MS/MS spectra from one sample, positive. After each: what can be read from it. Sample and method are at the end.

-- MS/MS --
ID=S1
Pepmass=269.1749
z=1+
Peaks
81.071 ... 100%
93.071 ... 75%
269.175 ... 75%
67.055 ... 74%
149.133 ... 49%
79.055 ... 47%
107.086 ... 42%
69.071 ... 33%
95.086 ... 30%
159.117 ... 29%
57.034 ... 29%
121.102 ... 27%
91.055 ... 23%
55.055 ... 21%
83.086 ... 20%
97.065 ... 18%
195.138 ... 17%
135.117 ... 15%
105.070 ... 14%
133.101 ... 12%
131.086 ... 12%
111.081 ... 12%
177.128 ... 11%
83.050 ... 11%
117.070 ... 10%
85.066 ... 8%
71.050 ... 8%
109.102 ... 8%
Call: Peaks explained: 149.133 C11H17+, 93.071 C7H9+, 81.071 C6H9+, 67.055 C5H7+. Composition C15H25O4+; not identified further. Confidence 1.00. Energy setting: 27.5.

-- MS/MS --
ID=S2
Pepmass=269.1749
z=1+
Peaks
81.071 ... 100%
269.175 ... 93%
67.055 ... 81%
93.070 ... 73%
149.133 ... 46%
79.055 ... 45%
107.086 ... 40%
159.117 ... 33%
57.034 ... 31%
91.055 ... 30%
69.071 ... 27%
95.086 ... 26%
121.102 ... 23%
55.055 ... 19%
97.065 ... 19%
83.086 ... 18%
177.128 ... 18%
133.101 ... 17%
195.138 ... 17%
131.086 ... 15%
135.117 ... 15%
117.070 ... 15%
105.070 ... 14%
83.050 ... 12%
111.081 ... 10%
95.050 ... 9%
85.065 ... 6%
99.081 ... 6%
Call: Assigned ions: 149.133 C11H17+, 107.086 C8H11+, 93.070 C7H9+, 81.071 C6H9+, 79.055 C6H7+, 67.055 C5H7+. Composition C15H25O4+; not identified further. Confidence 1.00. Energy setting: 27.5.

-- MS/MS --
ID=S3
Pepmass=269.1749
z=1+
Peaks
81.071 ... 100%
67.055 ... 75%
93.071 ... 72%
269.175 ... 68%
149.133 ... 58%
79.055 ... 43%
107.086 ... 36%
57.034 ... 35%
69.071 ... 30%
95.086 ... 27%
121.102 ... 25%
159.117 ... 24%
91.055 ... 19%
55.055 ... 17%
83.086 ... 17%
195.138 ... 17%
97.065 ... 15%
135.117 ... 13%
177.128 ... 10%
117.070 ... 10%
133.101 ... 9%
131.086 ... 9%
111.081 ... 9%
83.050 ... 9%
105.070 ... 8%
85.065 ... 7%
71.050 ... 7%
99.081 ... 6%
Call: Fragments: 81.071 C6H9+, 67.055 C5H7+. Composition C15H25O4+; not identified further. Confidence 1.00. Energy setting: 27.5.

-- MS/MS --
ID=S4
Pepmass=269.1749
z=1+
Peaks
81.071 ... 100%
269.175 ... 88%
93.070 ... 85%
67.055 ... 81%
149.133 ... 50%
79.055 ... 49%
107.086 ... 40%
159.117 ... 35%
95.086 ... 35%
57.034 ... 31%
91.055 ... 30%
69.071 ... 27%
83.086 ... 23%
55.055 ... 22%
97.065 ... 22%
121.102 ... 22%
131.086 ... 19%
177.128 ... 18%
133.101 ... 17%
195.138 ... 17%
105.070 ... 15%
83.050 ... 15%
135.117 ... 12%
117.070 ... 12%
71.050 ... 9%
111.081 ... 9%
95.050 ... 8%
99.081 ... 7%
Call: Fragments: 93.070 C7H9+, 81.071 C6H9+, 67.055 C5H7+. Composition C15H25O4+; not identified further. Confidence 1.00. Energy setting: 27.5.

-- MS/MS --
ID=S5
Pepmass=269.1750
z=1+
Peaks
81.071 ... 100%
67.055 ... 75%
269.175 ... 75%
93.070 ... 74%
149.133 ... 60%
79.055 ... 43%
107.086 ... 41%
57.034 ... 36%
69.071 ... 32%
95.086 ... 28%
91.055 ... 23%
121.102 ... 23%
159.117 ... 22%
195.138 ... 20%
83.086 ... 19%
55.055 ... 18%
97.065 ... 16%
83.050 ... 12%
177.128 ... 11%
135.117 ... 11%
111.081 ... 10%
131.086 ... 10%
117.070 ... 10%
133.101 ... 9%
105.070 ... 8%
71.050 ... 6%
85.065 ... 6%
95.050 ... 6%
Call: Composition C15H25O4+; not identified further. Confidence 1.00. Energy setting: 27.5.

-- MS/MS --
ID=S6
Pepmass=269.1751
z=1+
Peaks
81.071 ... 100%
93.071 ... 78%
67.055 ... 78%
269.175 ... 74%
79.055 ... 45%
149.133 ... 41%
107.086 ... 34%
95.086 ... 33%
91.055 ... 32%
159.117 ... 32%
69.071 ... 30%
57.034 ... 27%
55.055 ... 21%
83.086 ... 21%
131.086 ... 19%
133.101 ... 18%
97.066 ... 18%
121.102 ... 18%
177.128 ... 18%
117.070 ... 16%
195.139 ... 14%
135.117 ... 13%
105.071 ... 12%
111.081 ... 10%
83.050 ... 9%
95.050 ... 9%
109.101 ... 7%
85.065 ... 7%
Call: Peaks explained: 93.071 C7H9+, 81.071 C6H9+. Composition C15H25O4+; not identified further. Confidence 1.00. Energy setting: 27.5.

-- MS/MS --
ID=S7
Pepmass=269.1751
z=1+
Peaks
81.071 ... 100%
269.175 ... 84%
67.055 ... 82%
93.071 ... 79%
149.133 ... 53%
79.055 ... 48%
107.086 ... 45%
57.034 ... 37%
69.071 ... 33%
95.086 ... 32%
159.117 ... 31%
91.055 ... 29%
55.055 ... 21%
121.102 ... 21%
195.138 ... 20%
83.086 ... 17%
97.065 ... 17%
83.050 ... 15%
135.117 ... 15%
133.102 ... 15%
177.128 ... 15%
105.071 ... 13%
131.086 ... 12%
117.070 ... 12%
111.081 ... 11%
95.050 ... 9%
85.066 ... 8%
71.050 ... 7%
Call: Composition C15H25O4+; not identified further. Confidence 1.00. Energy setting: 27.5.

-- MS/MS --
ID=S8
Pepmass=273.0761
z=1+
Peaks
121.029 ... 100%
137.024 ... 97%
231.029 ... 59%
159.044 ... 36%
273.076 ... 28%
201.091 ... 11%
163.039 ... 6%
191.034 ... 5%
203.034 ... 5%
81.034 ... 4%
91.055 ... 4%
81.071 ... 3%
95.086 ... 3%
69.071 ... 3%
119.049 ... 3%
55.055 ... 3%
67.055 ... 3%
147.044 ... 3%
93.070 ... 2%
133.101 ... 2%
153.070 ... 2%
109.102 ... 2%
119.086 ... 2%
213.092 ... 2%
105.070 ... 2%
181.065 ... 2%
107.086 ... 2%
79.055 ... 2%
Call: C15H13O5+; most likely C15H12O5 as [M+H]+. No structure assigned. Confidence 0.91. Energy setting: 27.5.
Structure candidates for C15H12O5 [M+H]+, most likely first: O=C(C=C(O)c1ccc(O)cc1)c1ccc(O)cc1O, p=0.07 | 5,7-dihydroxy-2-(4-hydroxyphenyl)-8,8a-dihydrochromen-4-one, O=C1C=C(c2ccc(O)cc2)OC2CC(O)=CC(O)=C12, p=0.03 | none of these, p=0.90

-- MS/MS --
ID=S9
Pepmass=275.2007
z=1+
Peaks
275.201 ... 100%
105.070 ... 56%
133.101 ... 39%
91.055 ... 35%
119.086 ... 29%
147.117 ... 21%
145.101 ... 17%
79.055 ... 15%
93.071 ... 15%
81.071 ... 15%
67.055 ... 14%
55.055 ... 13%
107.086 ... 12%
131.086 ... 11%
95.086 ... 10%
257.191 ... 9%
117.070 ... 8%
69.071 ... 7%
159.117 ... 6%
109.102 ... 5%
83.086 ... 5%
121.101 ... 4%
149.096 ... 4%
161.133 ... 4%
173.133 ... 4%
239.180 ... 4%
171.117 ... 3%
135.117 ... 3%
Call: Fragment formulas: 133.101 C10H13+, 105.070 C8H9+, 91.055 C7H7+. Composition C18H27O2+; not identified further. Confidence 1.00. Energy setting: 27.5.

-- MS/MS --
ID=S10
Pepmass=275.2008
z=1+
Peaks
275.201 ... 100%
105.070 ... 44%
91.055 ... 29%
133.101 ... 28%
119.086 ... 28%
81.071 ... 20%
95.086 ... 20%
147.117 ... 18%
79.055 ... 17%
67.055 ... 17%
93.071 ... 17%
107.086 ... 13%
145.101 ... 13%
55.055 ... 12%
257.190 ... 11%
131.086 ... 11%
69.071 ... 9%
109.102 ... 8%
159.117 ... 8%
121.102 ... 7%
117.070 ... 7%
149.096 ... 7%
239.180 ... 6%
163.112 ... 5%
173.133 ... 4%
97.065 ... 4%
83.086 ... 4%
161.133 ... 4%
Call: Fragments: 105.070 C8H9+, 91.055 C7H7+. Composition C18H27O2+; not identified further. Confidence 1.00. Energy setting: 27.5.

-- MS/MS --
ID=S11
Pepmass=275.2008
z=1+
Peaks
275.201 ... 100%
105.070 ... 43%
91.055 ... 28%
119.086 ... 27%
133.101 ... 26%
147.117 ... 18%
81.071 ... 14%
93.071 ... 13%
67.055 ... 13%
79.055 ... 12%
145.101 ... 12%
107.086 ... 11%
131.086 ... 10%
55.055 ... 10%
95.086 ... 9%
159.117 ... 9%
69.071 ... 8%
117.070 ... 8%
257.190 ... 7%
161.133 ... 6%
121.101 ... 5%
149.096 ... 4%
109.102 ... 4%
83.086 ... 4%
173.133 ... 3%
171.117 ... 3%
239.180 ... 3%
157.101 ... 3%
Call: Main product ions: 119.086 C9H11+, 105.070 C8H9+, 91.055 C7H7+. Composition C18H27O2+; not identified further. Likely class: Fatty Acyls. Confidence 1.00. Energy setting: 27.5.

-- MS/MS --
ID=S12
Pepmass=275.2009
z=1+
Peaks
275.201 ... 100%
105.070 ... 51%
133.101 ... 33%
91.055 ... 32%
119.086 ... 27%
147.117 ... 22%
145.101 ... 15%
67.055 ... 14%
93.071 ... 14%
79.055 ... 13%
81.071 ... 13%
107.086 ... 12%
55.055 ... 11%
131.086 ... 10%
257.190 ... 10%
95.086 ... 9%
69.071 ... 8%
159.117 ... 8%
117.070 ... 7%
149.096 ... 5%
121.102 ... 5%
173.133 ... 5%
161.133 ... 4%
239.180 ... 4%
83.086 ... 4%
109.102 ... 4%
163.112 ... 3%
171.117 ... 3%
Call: Main product ions: 133.101 C10H13+, 105.070 C8H9+. Composition C18H27O2+; not identified further. Likely class: Fatty Acyls. Confidence 1.00. Energy setting: 27.5.

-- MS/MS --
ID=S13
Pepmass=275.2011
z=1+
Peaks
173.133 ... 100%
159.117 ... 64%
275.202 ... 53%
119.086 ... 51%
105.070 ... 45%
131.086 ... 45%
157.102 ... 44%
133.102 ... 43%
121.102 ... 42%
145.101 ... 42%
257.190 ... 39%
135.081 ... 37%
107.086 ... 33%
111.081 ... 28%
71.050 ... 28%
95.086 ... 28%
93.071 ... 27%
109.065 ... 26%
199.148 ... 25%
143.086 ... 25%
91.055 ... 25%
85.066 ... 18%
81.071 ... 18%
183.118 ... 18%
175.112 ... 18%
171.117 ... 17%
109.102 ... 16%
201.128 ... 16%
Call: Fragment formulas: 173.133 C13H17+, 159.117 C12H15+, 157.102 C12H13+, 131.086 C10H11+, 119.086 C9H11+, 105.070 C8H9+. Composition C18H27O2+; not identified further. Confidence 1.00. Energy setting: 27.5.

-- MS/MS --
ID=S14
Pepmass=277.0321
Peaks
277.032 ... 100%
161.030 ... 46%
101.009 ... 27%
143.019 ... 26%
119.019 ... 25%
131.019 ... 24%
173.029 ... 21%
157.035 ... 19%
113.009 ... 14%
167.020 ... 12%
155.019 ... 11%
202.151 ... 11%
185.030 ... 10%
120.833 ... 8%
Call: No annotation. Energy setting: 27.5.

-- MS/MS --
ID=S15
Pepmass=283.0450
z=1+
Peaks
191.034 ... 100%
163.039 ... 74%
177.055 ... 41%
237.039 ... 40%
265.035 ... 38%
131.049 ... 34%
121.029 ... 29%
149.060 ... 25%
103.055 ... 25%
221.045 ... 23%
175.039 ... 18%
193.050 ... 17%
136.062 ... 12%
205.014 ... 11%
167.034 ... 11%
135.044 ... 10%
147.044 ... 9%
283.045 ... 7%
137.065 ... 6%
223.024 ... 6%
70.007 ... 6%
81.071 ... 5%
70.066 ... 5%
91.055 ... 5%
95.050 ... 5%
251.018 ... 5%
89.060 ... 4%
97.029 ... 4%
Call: Composition C12H11O8+; not identified further. Confidence 0.99. Energy setting: 27.5.

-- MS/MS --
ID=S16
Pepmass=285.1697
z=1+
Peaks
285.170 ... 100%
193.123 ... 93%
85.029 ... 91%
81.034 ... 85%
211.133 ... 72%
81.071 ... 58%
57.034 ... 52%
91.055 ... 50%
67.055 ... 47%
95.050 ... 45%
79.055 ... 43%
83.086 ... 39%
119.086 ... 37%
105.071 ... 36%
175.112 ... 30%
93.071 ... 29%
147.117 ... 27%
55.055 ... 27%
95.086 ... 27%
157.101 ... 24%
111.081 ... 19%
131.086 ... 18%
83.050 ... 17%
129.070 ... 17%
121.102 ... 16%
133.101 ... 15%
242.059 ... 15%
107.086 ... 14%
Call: Fragment formulas: 193.123 C12H17O2+, 85.029 C4H5O2+, 81.034 C5H5O+. C15H25O5+; most likely C15H24O5 as [M+H]+. No structure assigned. Likely class: Fatty Acyls. Confidence 0.73. Energy setting: 27.5.
Structure candidates for C15H24O5 [M+H]+, most likely first: O=C(CCCCCCCc1ccco1)OCC(O)CO (in silico), p=0.11 | CCC=CCC1C(=O)CCC1CC(=O)OCC(O)CO, p=0.10 | none of these, p=0.79

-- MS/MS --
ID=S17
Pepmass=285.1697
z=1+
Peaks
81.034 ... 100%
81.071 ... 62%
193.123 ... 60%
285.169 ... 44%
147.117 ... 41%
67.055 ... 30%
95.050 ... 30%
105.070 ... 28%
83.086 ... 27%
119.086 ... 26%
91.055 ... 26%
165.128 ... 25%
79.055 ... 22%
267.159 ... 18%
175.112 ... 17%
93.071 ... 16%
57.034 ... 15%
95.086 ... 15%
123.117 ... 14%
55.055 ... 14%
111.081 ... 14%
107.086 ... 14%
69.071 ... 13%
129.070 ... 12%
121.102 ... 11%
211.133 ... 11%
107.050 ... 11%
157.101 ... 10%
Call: C15H25O5+; most likely C15H24O5 as [M+H]+. No structure assigned. Confidence 0.72. Energy setting: 27.5.
Structure candidates for C15H24O5 [M+H]+, most likely first: O=C(CCCCCCCc1ccco1)OCC(O)CO (in silico), p=0.11 | CCC=CCC1C(=O)CCC1CC(=O)OCC(O)CO, p=0.10 | none of these, p=0.79

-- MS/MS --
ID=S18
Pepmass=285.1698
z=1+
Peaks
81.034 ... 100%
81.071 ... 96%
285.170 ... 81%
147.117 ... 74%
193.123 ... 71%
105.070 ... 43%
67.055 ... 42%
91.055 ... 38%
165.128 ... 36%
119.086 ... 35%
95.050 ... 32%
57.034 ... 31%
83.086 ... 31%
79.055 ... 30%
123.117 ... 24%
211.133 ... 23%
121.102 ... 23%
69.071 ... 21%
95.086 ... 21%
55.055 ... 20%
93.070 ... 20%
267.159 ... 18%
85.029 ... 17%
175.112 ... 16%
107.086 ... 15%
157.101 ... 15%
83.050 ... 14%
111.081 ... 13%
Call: Assigned ions: 193.123 C12H17O2+, 147.117 C11H15+, 81.071 C6H9+, 81.034 C5H5O+. Composition C15H25O5+; not identified further. Confidence 1.00. Energy setting: 27.5.

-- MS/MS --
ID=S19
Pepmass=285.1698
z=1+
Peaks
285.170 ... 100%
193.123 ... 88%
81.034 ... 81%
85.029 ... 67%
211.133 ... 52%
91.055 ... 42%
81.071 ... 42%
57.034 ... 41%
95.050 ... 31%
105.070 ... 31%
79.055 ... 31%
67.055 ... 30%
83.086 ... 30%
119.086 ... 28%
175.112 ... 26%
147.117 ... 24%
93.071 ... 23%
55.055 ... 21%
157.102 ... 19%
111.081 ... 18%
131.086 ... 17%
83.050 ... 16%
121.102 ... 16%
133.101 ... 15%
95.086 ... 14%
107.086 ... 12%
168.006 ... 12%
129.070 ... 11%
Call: Fragments: 211.133 C12H19O3+, 193.123 C12H17O2+, 85.029 C4H5O2+, 81.034 C5H5O+. C15H25O5+; most likely C15H24O5 as [M+H]+. No structure assigned. Confidence 0.73. Energy setting: 27.5.
Structure candidates for C15H24O5 [M+H]+, most likely first: O=C(CCCCCCCc1ccco1)OCC(O)CO (in silico), p=0.11 | CCC=CCC1C(=O)CCC1CC(=O)OCC(O)CO, p=0.10 | none of these, p=0.79

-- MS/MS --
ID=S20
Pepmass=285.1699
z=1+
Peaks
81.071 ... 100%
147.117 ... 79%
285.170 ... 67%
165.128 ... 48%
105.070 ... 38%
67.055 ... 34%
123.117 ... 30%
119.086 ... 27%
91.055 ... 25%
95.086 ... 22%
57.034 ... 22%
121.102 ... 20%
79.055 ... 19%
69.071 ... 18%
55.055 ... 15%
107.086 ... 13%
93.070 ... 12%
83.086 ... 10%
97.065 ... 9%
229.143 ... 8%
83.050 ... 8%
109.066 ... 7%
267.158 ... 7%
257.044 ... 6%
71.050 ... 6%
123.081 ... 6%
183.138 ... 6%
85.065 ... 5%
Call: Peaks explained: 147.117 C11H15+, 81.071 C6H9+. Composition C15H25O5+; not identified further. Confidence 0.99. Energy setting: 27.5.

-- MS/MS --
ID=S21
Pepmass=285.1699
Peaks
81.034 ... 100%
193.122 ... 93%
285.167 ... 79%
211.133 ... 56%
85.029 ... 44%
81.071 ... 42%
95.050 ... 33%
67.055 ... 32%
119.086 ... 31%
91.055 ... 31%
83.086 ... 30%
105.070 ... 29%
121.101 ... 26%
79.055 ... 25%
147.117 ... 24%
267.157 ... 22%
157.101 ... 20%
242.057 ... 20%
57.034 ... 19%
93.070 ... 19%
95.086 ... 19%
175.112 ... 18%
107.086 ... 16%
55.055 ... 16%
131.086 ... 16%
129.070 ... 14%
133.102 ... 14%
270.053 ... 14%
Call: No annotation. Energy setting: 27.5.

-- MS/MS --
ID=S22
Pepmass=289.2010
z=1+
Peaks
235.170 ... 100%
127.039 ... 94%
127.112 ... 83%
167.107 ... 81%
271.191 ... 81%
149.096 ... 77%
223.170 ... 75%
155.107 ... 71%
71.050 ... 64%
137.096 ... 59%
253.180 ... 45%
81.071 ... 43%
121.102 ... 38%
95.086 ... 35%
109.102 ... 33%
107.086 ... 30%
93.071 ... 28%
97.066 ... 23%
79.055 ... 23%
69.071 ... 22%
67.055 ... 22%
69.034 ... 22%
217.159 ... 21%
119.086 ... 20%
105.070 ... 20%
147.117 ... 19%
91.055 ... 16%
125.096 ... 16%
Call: C15H29O5+; most likely C15H28O5 as [M+H]+. No structure assigned. Confidence 0.93. Energy setting: 27.5.
